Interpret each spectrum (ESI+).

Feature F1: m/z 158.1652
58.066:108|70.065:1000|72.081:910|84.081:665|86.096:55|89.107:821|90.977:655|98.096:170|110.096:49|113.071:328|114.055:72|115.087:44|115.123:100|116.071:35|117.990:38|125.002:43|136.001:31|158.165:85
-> Ion C8H20N3+, likely [M+H]+ of C8H19N3; structure open. Class: Organonitrogen compounds. Eluted at 15 s.
Chance of each structure for C8H19N3 [M+H]+: 0.15 NCC=CCNCCCCN (in silico) | 0.03 CNCCCNCC=CCN (in silico) | 0.82 none of these
Assigned peaks: 158.165 C8H20N3+ precursor | 115.123 C6H15N2+ (C2H5N lost) | 98.096 C6H12N+ (C2H8N2 lost) | 89.107 C4H13N2+ (C4H7N lost) | 86.096 C5H12N+ (C3H8N2 lost) | 84.081 C5H10N+ (C3H10N2 lost) | 72.081 C4H10N+ (C4H10N2 lost) | 70.065 C4H8N+ (C4H12N2 lost) | 58.066 C3H8N+ (C5H12N2 lost)

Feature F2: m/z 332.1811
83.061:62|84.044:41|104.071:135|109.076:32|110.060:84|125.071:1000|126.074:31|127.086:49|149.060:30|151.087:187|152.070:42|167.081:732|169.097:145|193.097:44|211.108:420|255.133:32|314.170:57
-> Ion C14H26N3O6+, likely [M+H]+ of C14H25N3O6; structure open. Eluted at 24 s.
Assigned peaks: 314.170 C14H24N3O5+ (H2O lost) | 211.108 C10H15N2O3+ (C4H11NO3 lost) | 169.097 C8H13N2O2+ (C6H13NO4 lost) | 167.081 C8H11N2O2+ (C6H15NO4 lost) | 152.070 C8H10NO2+ (C6H16N2O4 lost) | 151.087 C8H11N2O+ (C6H15NO5 lost) | 127.086 C6H11N2O+ | 125.071 C6H9N2O+ | 110.060 C6H8NO+ | 104.071 C4H10NO2+ | 84.044 C4H6NO+ | 83.061 C4H7N2+

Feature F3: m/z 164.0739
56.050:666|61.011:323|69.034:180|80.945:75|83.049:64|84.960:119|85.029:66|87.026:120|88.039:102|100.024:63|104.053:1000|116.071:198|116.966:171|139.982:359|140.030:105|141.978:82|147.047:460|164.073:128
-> Composition C6H14NO2S+; not identified further. Class: Carboxylic acids and derivatives. Eluted at 28 s.
Assigned peaks: 164.073 C6H14NO2S+ precursor | 147.047 C6H11O2S+ (NH3 lost) | 116.071 C5H10NO2+ (CH4S lost) | 104.053 C4H10NS+ (C2H4O2 lost) | 88.039 C3H6NO2+ (C3H8S lost) | 87.026 C4H7S+ (C2H7NO2 lost) | 85.029 C4H5O2+ (C2H9NS lost) | 83.049 C5H7O+ (CH7NOS lost) | 69.034 C4H5O+ (C2H9NOS lost) | 61.011 C2H5S+ (C4H9NO2 lost) | 56.050 C3H6N+ (C3H8O2S lost)

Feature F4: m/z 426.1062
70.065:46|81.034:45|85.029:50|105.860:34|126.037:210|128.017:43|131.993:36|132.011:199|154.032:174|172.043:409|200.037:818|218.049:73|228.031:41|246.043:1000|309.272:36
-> Ion formula probably C15H24NO11S+. Eluted at 30 s.
Assigned peaks: 246.043 C9H12NO5S+ (C6H12O6 lost) | 218.049 C8H12NO4S+ | 200.037 C8H10NO3S+ | 172.043 C7H10NO2S+ | 154.032 C7H8NOS+ | 132.011 C4H6NO2S+ | 128.017 C5H6NOS+ | 126.037 C6H8NS+ | 85.029 C4H5O2+ | 81.034 C5H5O+ | 70.065 C4H8N+

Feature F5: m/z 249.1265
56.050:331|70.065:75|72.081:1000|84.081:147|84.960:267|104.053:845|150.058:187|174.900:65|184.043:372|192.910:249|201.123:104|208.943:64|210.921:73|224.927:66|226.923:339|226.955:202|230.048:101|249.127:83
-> Ion C10H21N2O3S+, likely [M+H]+ of C10H20N2O3S; structure open. Class: Carboxylic acids and derivatives. Eluted at 33 s.
Assigned peaks: 249.127 C10H21N2O3S+ precursor | 201.123 C9H17N2O3+ (CH4S lost) | 150.058 C5H12NO2S+ (C5H9NO lost) | 104.053 C4H10NS+ (C6H11NO3 lost) | 84.081 C5H10N+ (C5H11NO3S lost) | 72.081 C4H10N+ (C6H11NO3S lost) | 70.065 C4H8N+ (C6H13NO3S lost) | 56.050 C3H6N+ (C7H15NO3S lost)

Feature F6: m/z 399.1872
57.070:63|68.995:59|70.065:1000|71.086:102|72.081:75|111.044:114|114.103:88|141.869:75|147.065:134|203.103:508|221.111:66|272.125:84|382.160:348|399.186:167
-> Composition C17H27N4O7+; not identified further. Eluted at 37 s.
Assigned peaks: 399.186 C17H27N4O7+ precursor | 382.160 C17H24N3O7+ (NH3 lost) | 272.125 C11H18N3O5+ (C6H9NO2 lost) | 203.103 C8H15N2O4+ (C9H12N2O3 lost) | 147.065 C6H11O4+ | 114.103 C5H12N3+ | 111.044 C6H7O2+ | 72.081 C4H10N+ | 71.086 C5H11+ | 70.065 C4H8N+ | 57.070 C4H9+

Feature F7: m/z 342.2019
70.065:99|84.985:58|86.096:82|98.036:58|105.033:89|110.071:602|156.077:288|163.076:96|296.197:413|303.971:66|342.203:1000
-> Ion formula probably C16H28N3O5+. Another ion of the same compound would help confirm this. Eluted at 39 s.
Assigned peaks: 342.203 C16H28N3O5+ precursor | 296.197 C15H26N3O3+ (CH2O2 lost) | 163.076 C10H11O2+ (C6H17N3O3 lost) | 156.077 C6H10N3O2+ (C10H18O3 lost) | 110.071 C5H8N3+ | 105.033 C7H5O+ | 86.096 C5H12N+ | 70.065 C4H8N+

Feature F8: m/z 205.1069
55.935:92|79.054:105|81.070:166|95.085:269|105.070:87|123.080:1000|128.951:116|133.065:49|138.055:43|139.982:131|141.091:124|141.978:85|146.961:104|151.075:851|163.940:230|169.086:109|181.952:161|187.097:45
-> Ion C9H17O5+, likely [M+H]+ of C9H16O5; structure open. Eluted at 125 s.
Chance of each structure for C9H16O5 [M+H]+: 0.07 4-hydroxynonanedioic acid, O=C(O)CCCCC(O)CCC(=O)O | 0.04 3-hydroxynonanedioic acid, O=C(O)CCCCCC(O)CC(=O)O (in silico) | 0.89 none of these
Assigned peaks: 187.097 C9H15O4+ (H2O lost) | 169.086 C9H13O3+ (2 H2O lost) | 151.075 C9H11O2+ (3 H2O lost) | 141.091 C8H13O2+ (CH2O2 + H2O lost) | 133.065 C9H9O+ (H8O4 lost) | 123.080 C8H11O+ (CH6O4 lost) | 105.070 C8H9+ (CH8O5 lost) | 95.085 C7H11+ (C2H6O5 lost) | 81.070 C6H9+ (C3H8O5 lost) | 79.054 C6H7+ (C3H10O5 lost)

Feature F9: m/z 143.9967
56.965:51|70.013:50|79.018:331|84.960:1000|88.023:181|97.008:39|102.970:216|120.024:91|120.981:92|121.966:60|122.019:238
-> Not annotated. Eluted at 127 s.

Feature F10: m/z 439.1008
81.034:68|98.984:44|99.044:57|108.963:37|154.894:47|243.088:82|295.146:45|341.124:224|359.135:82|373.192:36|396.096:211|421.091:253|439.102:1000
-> Ion C17H20N4O8P+, likely [M+H]+ of C17H19N4O8P; structure open. Class: Pteridines and derivatives. Eluted at 132 s.
Chance of each structure: 0.14 Cc1cc2nc3c(O)nc(=O)nc-3n(CC(O)C(O)C3COP(=O)(O)O3)c2cc1C as [M+H]+ | 0.04 flavin mononucleotide, Cc1cc2nc3c(O)nc(=O)nc-3n(CC(O)C(O)C(O)COP(=O)(O)O)c2cc1C as [M+H-H2O]+ | 0.03 Cc1cc2nc3c(=O)[nH]c(=O)nc-3n(CC(O)C3OP(=O)(O)OCC3O)c2cc1C as [M+H]+ (in silico) | 0.79 none of these
Assigned peaks: 439.102 C17H20N4O8P+ precursor | 421.091 C17H18N4O7P+ (H2O lost) | 396.096 C16H19N3O7P+ (HNCO lost) | 359.135 C17H19N4O5+ (HPO3 lost) | 341.124 C17H17N4O4+ (H3PO4 lost) | 243.088 C12H11N4O2+ (C5H9O6P lost) | 99.044 C5H7O2+ | 98.984 H4O4P+ | 81.034 C5H5O+

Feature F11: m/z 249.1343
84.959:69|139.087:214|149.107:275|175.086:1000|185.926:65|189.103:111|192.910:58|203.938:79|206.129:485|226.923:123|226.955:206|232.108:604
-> Ion formula probably C12H17N4O2+. Eluted at 147 s.
Assigned peaks: 232.108 C12H14N3O2+ (NH3 lost) | 206.129 C11H16N3O+ (HNCO lost) | 189.103 C11H13N2O+ (CH4N2O lost) | 175.086 C10H11N2O+ (C2H6N2O lost) | 149.107 C9H13N2+ (C3H4N2O2 lost) | 139.087 C7H11N2O+ (C5H6N2O lost)

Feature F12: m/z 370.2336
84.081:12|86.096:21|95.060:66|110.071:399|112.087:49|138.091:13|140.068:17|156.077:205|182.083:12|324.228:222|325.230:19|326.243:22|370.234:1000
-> Ion formula probably C18H32N3O5+. Class: Carboxylic acids and derivatives. Eluted at 155 s.
Assigned peaks: 370.234 C18H32N3O5+ precursor | 326.243 C17H32N3O3+ (CO2 lost) | 324.228 C17H30N3O3+ (CH2O2 lost) | 156.077 C6H10N3O2+ | 112.087 C5H10N3+ | 110.071 C5H8N3+ | 95.060 C5H7N2+ | 86.096 C5H12N+

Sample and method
Organism: Mus musculus
Mass spectrometer: Q Exactive
Preparation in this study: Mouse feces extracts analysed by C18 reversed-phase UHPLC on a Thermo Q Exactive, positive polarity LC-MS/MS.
Sample metadata: material: feces; medium: high-fat diet; genotype: Fpr1 knockout
Study: SEED - Fpr1
